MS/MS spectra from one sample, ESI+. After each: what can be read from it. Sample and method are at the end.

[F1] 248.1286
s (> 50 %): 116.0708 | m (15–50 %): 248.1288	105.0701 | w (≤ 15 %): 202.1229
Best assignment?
Fragments: 116.0708 C5H10NO2+, 105.0701 C8H9+. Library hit: O=C(O)C1CCCN1C(=O)CCc1ccccc1; C14H17NO3; [M+H]+. It comes off at 3.0 min.

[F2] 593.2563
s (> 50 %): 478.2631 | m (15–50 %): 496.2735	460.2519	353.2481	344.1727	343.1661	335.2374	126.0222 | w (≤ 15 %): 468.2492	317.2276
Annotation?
No confident match or formula. It comes off at 3.0 min.

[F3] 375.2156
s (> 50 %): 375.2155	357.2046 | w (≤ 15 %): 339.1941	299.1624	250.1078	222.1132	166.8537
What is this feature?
C20H32NaO5+; most likely C20H32O5 as [M+Na]+. No structure assigned. Estimated probability 0.97. It comes off at 3.0 min.
Candidates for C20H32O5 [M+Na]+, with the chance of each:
- Prostaglandin E2, CCCCCC(O)C=CC1C(O)CC(=O)C1CC=CCCCC(=O)O 14%
- PGI2, CCCCCC(O)C=CC1C(O)CC2OC(=CCCCC(=O)O)CC21 11%
- CC1=CC(=O)CC(C)(O)C2C(O)CC(C)(O)C2C(=O)C(C(C)C)CC1 5%
- not listed 70%

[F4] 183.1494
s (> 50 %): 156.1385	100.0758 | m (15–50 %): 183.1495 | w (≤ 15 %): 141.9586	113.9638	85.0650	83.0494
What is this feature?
Peaks explained: 156.1385 C9H18NO+, 100.0758 C5H10NO+, 85.0650 C5H9O+, 83.0494 C5H7O+. C10H19N2O+; most likely C10H18N2O as [M+H]+. No structure assigned. Estimated probability 0.95. It comes off at 3.0 min.

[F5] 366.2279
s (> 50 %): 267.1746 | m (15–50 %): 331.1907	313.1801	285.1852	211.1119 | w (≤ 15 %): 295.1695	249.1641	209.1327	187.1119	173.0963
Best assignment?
C20H32NO5+; most likely C20H28O5 as [M+NH4]+. No structure assigned. Class: Prenol lipids. Estimated probability 0.98. It comes off at 3.0 min.

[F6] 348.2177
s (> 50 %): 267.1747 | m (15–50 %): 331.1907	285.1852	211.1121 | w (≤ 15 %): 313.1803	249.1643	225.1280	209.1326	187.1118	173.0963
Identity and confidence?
Main product ions: 331.1907 C20H27O4+, 285.1852 C19H25O2+, 267.1747 C19H23O+. C20H30NO4+; most likely C20H26O4 as [M+NH4]+. No structure assigned. Estimated probability 0.99. It comes off at 3.0 min.
Candidates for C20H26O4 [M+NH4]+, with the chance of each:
- C=C(CO)c1ccc2c(c1)C(O)CC1C(C)(C(=O)O)CCCC21C 7%
- 15-Hydroxy-7-oxodehydroabietic acid, CC(C)(O)c1ccc2c(c1)C(=O)CC1C(C)(C(=O)O)CCCC21C 3%
- not listed 90%

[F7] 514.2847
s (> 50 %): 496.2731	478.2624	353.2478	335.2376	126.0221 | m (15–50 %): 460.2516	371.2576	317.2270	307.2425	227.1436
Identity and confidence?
Composition C26H44NO7S+; not identified further. Estimated probability 1.00. It comes off at 3.0 min.

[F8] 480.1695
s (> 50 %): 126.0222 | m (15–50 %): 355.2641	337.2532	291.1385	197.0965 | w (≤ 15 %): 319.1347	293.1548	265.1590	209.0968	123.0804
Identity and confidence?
Fragment formulas: 291.1385 C20H19O2+, 126.0222 C2H8NO3S+. Composition C23H30NO8S+; not identified further. Estimated probability 0.93. It comes off at 3.1 min.

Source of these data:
Species: Mus musculus
Acquired on: Q Exactive
Material: feces
Project: IHCair BSH mouse fecal QE
